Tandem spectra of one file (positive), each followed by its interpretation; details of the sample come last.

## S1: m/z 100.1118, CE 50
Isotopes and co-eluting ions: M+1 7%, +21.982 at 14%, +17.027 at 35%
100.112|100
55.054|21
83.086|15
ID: Composition C6H14N+; not identified further. Confidence 1.00. Retention time: 12.4 min.
Fragment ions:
55.054 C4H7+
83.086 C6H11+
100.112 C6H14N+ precursor

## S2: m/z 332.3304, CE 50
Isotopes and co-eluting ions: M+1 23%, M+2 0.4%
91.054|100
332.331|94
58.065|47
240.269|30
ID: Composition C23H42N+; not identified further. Likely class: Benzene and substituted derivatives. Confidence 1.00. Retention time: 12.4 min.
Fragment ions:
58.065 C3H8N+
91.054 C7H7+
240.269 C16H34N+
332.331 C23H42N+ precursor

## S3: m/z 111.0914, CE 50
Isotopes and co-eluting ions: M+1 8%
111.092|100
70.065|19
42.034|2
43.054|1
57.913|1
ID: Composition C6H11N2+; not identified further. Confidence 0.99. Retention time: 12.4 min.
Fragment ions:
42.034 C2H4N+
43.054 C3H7+
70.065 C4H8N+
111.092 C6H11N2+ precursor

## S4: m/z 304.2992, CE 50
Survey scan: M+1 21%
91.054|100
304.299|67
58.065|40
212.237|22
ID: Benzododecinium, CCCCCCCCCCCC[N+](C)(C)Cc1ccccc1 or a close isomer (C21H38N, [M]+). Confidence 0.97. Retention time: 12.4 min.
Fragment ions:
58.065 C3H8N+
91.054 C7H7+
212.237 C14H30N+
304.299 C21H38N+ precursor
Candidates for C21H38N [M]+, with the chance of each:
Benzododecinium, CCCCCCCCCCCC[N+](C)(C)Cc1ccccc1 0.97
something else 0.03

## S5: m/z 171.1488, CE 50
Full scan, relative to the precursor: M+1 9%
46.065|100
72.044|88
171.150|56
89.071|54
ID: Best structure, with high confidence: 3-Cyclohexyl-1,1-dimethylurea, CN(C)C(=O)NC1CCCCC1 (C9H18N2O, [M+H]+). Confidence 0.90. Retention time: 12.4 min.
Fragment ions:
46.065 C2H8N+
72.044 C3H6NO+
89.071 C3H9N2O+
171.150 C9H19N2O+ precursor
Candidates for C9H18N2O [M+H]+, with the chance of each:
3-Cyclohexyl-1,1-dimethylurea, CN(C)C(=O)NC1CCCCC1 0.90
something else 0.10

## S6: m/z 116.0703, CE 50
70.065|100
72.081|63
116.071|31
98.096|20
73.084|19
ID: Best structure, with high confidence: Proline, O=C(O)C1CCCN1 (C5H9NO2, [M+H]+). Likely class: Carboxylic acids and derivatives. Confidence 0.93. Retention time: 12.4 min.
Fragment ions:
70.065 C4H8N+ pyrrolinium (proline/pyrrolidine immonium)
72.081 C4H10N+
116.071 C5H10NO2+ precursor
Candidates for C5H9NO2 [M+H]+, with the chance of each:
Proline, O=C(O)C1CCCN1 0.93
something else 0.07

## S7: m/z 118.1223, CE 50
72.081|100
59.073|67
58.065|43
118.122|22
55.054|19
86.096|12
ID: Composition C6H16NO+; not identified further. Likely class: Organonitrogen compounds. Confidence 1.00. Retention time: 12.4 min.
Fragment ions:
55.054 C4H7+
58.065 C3H8N+
72.081 C4H10N+
86.096 C5H12N+
118.122 C6H16NO+ precursor
Candidates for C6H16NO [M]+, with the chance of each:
2-methylcholine, CC(O)C[N+](C)(C)C 0.10
something else 0.90

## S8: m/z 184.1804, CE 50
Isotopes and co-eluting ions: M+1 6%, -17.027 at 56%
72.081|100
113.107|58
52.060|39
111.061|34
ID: Composition C10H22N3+; not identified further. Confidence 0.98. Retention time: 12.4 min.
Fragment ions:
72.081 C4H10N+
113.107 C6H13N2+

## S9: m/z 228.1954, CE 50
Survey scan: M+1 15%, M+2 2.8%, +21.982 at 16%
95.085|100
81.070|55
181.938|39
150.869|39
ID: Composition C13H26NO2+; not identified further. Confidence 1.00. Retention time: 12.4 min.
Fragment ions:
81.070 C6H9+
95.085 C7H11+

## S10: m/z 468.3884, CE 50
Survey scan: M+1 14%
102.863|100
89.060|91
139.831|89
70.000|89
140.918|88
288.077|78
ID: No confident match or formula. Retention time: 12.4 min.

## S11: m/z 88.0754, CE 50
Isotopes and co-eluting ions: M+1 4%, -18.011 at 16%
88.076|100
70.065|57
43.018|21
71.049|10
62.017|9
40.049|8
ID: C4H10NO+; most likely C4H9NO as [M+H]+. No structure assigned. Confidence 0.94. Retention time: 12.4 min.
Fragment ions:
43.018 C2H3O+
70.065 C4H8N+
71.049 C4H7O+
88.076 C4H10NO+ precursor
Candidates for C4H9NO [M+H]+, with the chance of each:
3-aminobutan-2-one, CC(=O)C(C)N 0.23
4-iminobutan-2-ol, CC(O)CC=N 0.03
something else 0.74

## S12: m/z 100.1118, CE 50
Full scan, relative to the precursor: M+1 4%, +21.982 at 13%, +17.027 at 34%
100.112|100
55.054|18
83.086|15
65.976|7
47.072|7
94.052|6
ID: Composition C6H14N+; not identified further. Confidence 1.00. Retention time: 12.4 min.
Fragment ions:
55.054 C4H7+
83.086 C6H11+
100.112 C6H14N+ precursor

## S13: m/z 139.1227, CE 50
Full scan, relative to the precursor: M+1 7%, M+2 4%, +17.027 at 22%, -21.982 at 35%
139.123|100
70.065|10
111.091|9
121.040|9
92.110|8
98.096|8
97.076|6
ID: Composition C8H15N2+; not identified further. Confidence 0.99. Retention time: 12.4 min.
Fragment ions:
70.065 C4H8N+
97.076 C5H9N2+
98.096 C6H12N+
111.091 C6H11N2+
139.123 C8H15N2+ precursor

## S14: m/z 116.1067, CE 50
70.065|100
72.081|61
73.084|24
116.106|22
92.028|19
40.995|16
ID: Composition C6H14NO+; not identified further. Confidence 1.00. Retention time: 12.4 min.
Fragment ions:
70.065 C4H8N+
72.081 C4H10N+
116.106 C6H14NO+ precursor

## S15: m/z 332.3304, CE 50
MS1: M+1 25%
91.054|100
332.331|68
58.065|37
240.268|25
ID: Composition C23H42N+; not identified further. Likely class: Benzene and substituted derivatives. Confidence 1.00. Retention time: 12.5 min.
Fragment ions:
58.065 C3H8N+
91.054 C7H7+
240.268 C16H34N+
332.331 C23H42N+ precursor

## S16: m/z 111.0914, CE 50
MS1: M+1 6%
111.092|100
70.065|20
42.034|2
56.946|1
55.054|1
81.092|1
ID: Composition C6H11N2+; not identified further. Confidence 0.99. Retention time: 12.5 min.
Fragment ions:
42.034 C2H4N+
55.054 C4H7+
70.065 C4H8N+
111.092 C6H11N2+ precursor

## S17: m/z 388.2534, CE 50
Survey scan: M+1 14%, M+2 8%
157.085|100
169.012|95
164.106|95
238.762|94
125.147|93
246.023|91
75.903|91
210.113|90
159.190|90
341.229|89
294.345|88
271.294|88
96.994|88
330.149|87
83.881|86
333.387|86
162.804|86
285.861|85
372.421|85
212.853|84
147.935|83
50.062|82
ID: Not annotated. Retention time: 12.5 min.

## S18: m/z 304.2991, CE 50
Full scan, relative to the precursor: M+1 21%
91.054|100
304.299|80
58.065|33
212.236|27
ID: Composition C21H38N+; not identified further. Likely class: Benzene and substituted derivatives. Confidence 1.00. Retention time: 12.5 min.
Fragment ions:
58.065 C3H8N+
91.054 C7H7+
212.236 C14H30N+
304.299 C21H38N+ precursor

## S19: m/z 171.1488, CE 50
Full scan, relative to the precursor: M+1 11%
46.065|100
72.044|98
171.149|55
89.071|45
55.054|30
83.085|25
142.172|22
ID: Best structure, with high confidence: 3-Cyclohexyl-1,1-dimethylurea, CN(C)C(=O)NC1CCCCC1 (C9H18N2O, [M+H]+). Confidence 0.92. Retention time: 12.5 min.
Fragment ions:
46.065 C2H8N+
55.054 C4H7+
72.044 C3H6NO+
83.085 C6H11+ (*C1CCCCC1)
89.071 C3H9N2O+
171.149 C9H19N2O+ precursor
Candidates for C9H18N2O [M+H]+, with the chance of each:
3-Cyclohexyl-1,1-dimethylurea, CN(C)C(=O)NC1CCCCC1 0.92
something else 0.08

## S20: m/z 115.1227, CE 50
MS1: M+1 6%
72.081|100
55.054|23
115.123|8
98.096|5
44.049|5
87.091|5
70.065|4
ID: C6H15N2+; most likely C6H14N2 as [M+H]+. No structure assigned. Confidence 0.74. Retention time: 12.5 min.
Fragment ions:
44.049 C2H6N+
55.054 C4H7+
70.065 C4H8N+
72.081 C4H10N+
87.091 C4H11N2+
98.096 C6H12N+
115.123 C6H15N2+ precursor
Candidates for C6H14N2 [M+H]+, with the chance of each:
2,4,5-trimethylimidazolidine, CC1NC(C)C(C)N1 0.05
2-methyl-1,3-diazepane, CC1NCCCCN1 0.04
N'-ethenylbutane-1,4-diamine, C=CNCCCCN 0.04
2-(aziridin-1-yl)-2-methylpropan-1-amine, CC(C)(CN)N1CC1 0.03
something else 0.84

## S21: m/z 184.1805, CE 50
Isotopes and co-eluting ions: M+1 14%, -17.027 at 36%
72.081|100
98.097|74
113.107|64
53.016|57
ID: Composition C10H22N3+; not identified further. Confidence 0.99. Retention time: 12.5 min.
Fragment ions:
72.081 C4H10N+
98.097 C6H12N+
113.107 C6H13N2+

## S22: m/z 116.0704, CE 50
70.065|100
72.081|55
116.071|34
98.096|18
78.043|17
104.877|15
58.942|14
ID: Best structure, with high confidence: Proline, O=C(O)C1CCCN1 (C5H9NO2, [M+H]+). Confidence 0.92. Retention time: 12.5 min.
Fragment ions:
70.065 C4H8N+ pyrrolinium (proline/pyrrolidine immonium)
72.081 C4H10N+
116.071 C5H10NO2+ precursor
Candidates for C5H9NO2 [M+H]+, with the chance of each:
Proline, O=C(O)C1CCCN1 0.92
something else 0.08

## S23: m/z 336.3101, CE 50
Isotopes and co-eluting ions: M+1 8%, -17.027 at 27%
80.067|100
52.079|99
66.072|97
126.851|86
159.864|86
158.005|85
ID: Unknown. Retention time: 12.5 min.

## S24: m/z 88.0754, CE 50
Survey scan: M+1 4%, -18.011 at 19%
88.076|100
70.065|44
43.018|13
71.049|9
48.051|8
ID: C4H10NO+; most likely C4H9NO as [M+H]+. No structure assigned. Confidence 0.95. Retention time: 12.5 min.
Fragment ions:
43.018 C2H3O+
70.065 C4H8N+
71.049 C4H7O+
88.076 C4H10NO+ precursor
Candidates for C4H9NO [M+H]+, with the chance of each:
3-aminobutan-2-one, CC(=O)C(C)N 0.23
4-iminobutan-2-ol, CC(O)CC=N 0.03
something else 0.74

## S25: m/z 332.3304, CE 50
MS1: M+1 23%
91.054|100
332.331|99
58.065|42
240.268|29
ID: Benzyl-dimethyl-tetradecylammonium, CCCCCCCCCCCCCC[N+](C)(C)Cc1ccccc1 or a close isomer (C23H42N, [M]+). Likely class: Benzene and substituted derivatives. Confidence 0.97. Retention time: 12.5 min.
Fragment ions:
58.065 C3H8N+
91.054 C7H7+
240.268 C16H34N+
332.331 C23H42N+ precursor
Candidates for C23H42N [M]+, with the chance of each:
Benzyl-dimethyl-tetradecylammonium, CCCCCCCCCCCCCC[N+](C)(C)Cc1ccccc1 0.97
something else 0.03

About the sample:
MS platform: Thermo Orbitrap Exploris 240
Run type: blank
Data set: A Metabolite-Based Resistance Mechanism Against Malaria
